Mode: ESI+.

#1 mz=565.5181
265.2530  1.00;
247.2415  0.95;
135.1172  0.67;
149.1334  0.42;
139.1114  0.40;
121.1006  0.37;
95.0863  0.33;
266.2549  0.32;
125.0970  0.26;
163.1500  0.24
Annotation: Ion formula C36H69O4+; adduct and structure open. Retention time: 7.6 min.

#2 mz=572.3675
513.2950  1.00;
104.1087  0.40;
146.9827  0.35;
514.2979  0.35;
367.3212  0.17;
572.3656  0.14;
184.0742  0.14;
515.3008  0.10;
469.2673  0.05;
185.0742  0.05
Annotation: Ion C28H56NNaO7P+, likely [M+Na]+ of C28H56NO7P; structure open. Class: Glycerophospholipids. Retention time: 6.5 min.

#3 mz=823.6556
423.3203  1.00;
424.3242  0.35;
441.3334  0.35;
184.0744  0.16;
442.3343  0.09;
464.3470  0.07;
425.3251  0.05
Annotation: Ion formula C54H88NaO4+; adduct and structure open. Class: Steroids and steroid derivatives. Retention time: 8.0 min.

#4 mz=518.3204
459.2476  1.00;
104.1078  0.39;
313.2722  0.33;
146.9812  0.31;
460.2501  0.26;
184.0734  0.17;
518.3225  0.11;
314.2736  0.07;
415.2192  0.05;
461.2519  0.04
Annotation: Lipid LPC 16:0 (C24H50NO7P, [M+Na]+); chains and positions are not fixed. Retention time: 7.6 min.

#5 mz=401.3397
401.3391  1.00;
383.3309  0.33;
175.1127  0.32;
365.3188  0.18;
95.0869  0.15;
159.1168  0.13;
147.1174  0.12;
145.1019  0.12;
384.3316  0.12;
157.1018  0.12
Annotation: Ion C27H45O2+, likely [M+H]+ of C27H44O2; structure open. Class: Steroids and steroid derivatives. Retention time: 8.0 min.
Structure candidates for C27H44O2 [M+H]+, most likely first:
  7-Oxocholesterol, CC(C)CCCC(C)C1CCC2C3C(=O)C=C4CC(O)CCC4(C)C3CCC12C: 0.36
  Cholesta-5,7-diene-1,3-diol, CC(C)CCCC(C)C1CCC2C3=CC=C4CC(O)CC(O)C4(C)C3CCC21C: 0.12
  5.alpha.Cholest-7-ene-3.beta.ol-6-one, CC(C)CCCC(C)C1CCC2C3=CC(=O)C4CC(O)CCC4(C)C3CCC21C: 0.09
  CC(C)CCCC(C)C1CCC2C3CCC45OC4C(=O)CCC5(C)C3CCC12C: 0.07
  CCCCCCCCC1CCC2C3C(=O)C=C4CC(O)CCC4(C)C3CCC12C: 0.05
  something else: 0.31

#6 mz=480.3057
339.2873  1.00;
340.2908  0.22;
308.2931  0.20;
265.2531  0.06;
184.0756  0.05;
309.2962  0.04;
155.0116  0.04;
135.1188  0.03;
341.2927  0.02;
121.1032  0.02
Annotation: Ion formula C23H47NO7P+; adduct and structure open. Retention time: 6.0 min.

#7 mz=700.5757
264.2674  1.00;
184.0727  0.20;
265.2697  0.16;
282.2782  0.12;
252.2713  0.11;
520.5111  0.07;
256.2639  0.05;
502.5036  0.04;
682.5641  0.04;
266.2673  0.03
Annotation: Neutral losses: C6H12O6 (a hexose) to 520.5111. Diagnostic: 264.2674 d18:1 sphingoid base. [M+H]+ of C40H77NO8. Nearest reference: HexCer 18:1;O2/16:0; the fit is partial. Retention time: 8.6 min.

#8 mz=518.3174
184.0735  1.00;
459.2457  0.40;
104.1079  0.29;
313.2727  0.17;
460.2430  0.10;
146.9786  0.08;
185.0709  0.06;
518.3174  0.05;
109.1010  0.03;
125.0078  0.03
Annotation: Assigned ions: 460.2430 C20H40NNaO7P+, 459.2457 C21H41NaO7P+, 313.2727 C19H37O3+, 104.1079 C5H14NO+. Ion formula C24H50NNaO7P+; adduct and structure open. Class: Glycerophospholipids. Retention time: 6.6 min.

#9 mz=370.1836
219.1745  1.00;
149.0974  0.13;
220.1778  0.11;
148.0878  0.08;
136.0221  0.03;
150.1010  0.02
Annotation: Ion formula C22H28NO2S+; adduct and structure open. Retention time: 6.7 min.

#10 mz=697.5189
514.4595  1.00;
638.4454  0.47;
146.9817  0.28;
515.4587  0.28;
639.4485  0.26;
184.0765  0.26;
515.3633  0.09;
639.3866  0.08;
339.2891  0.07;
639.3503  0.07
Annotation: Assigned ions: 639.4485 C33H65N2NaO6P+, 638.4454 C34H66NNaO6P+, 515.3633 C27H52N2O5P+, 146.9817 C2H5NaO4P+. Ion C37H75N2NaO6P+, likely [M+Na]+ of C37H75N2O6P; structure open. Retention time: 8.1 min.

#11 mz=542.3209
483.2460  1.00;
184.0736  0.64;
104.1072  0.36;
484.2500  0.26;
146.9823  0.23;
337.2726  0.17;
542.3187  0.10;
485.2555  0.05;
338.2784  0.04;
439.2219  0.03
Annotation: Fragments: 483.2460 C23H41NaO7P+, 146.9823 C2H5NaO4P+, 104.1072 C5H14NO+. Ion C26H50NNaO7P+, likely [M+Na]+ of C26H50NO7P; structure open. Retention time: 5.7 min.

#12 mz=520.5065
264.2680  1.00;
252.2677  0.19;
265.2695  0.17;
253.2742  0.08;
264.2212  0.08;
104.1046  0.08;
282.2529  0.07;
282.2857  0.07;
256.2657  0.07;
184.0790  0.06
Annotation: Fragment formulas: 264.2680 C18H34N+, 252.2677 C17H34N+. Lipid: Cer 18:1;O2/16:0 (C34H67NO3, [M+H-H2O]+). Retention time: 9.4 min.

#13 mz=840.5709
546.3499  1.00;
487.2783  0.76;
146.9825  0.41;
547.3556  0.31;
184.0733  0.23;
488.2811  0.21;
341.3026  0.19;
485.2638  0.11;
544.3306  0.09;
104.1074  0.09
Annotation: Unassigned. Retention time: 6.3 min.

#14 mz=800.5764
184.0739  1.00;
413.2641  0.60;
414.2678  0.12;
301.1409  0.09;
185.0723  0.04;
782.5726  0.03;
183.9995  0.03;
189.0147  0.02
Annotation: Ion C44H83NO9P+, likely [M+H]+ of C44H82NO9P; structure open. Retention time: 8.3 min.

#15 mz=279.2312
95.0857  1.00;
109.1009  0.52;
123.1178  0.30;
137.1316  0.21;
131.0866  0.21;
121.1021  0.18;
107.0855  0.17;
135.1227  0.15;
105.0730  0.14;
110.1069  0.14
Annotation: Ion formula C18H31O2+; adduct and structure open. Retention time: 6.9 min.

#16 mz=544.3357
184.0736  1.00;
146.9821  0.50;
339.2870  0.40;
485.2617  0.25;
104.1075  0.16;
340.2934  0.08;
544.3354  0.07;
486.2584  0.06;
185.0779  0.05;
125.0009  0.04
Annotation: Ion formula C26H52NNaO7P+; adduct and structure open. Retention time: 6.0 min.

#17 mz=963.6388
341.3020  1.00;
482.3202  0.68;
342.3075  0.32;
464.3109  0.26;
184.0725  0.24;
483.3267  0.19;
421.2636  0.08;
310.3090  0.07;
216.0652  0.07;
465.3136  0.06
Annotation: Ion formula C46H97N2O14P2+; adduct and structure open. Retention time: 6.4 min.

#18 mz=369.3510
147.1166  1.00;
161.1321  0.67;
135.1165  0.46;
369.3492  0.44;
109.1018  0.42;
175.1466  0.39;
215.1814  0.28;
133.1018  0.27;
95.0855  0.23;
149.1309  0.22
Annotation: Ion formula C27H45+; adduct and structure open. Class: Steroids and steroid derivatives. Retention time: 9.2 min.

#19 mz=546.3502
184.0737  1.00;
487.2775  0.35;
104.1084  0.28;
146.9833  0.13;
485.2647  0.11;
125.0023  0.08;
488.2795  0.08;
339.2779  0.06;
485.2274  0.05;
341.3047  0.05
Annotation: Ion formula C26H54NNaO7P+; adduct and structure open. Class: Glycerophospholipids. Retention time: 6.7 min.

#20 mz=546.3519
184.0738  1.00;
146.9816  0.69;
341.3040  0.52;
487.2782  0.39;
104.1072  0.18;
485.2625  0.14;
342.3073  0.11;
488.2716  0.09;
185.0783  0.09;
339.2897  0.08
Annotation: Ion formula C26H54NNaO7P+; adduct and structure open. Retention time: 6.3 min.

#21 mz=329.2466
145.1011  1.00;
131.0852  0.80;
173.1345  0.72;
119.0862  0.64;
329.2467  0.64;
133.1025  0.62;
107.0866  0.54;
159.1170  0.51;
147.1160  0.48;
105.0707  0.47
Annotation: Ion formula C22H33O2+; adduct and structure open. Retention time: 7.1 min.

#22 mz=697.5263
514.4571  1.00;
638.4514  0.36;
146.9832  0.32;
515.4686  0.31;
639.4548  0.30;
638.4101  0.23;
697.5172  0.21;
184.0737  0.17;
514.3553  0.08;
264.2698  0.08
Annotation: Fragments: 638.4514 C34H66NNaO6P+, 264.2698 C18H34N+, 146.9832 C4H4O4P+. Ion C37H75N2NaO6P+, likely [M+Na]+ of C37H75N2O6P; structure open. Retention time: 8.1 min.

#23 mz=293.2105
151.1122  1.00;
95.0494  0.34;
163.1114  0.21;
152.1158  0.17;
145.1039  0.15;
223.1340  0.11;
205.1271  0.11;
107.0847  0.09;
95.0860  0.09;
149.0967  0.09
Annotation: Peaks explained: 151.1122 C10H15O+, 95.0494 C6H7O+. Ion formula C18H29O3+; adduct and structure open. Retention time: 6.5 min.

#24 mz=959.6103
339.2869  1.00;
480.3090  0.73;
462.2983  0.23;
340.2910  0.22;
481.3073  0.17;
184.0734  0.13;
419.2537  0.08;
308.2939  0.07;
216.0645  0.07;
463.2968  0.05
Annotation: Assigned ions: 339.2869 C21H39O3+, 308.2939 C20H38NO+. Ion formula C46H93N2O14P2+; adduct and structure open. Retention time: 6.0 min.

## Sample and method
Source given for the study: animalia
MS platform: maXis
Preparation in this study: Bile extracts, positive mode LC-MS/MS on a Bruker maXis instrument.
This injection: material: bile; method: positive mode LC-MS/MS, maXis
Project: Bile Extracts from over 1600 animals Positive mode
Keywords: Bile Acids, Animals, Bile Salts
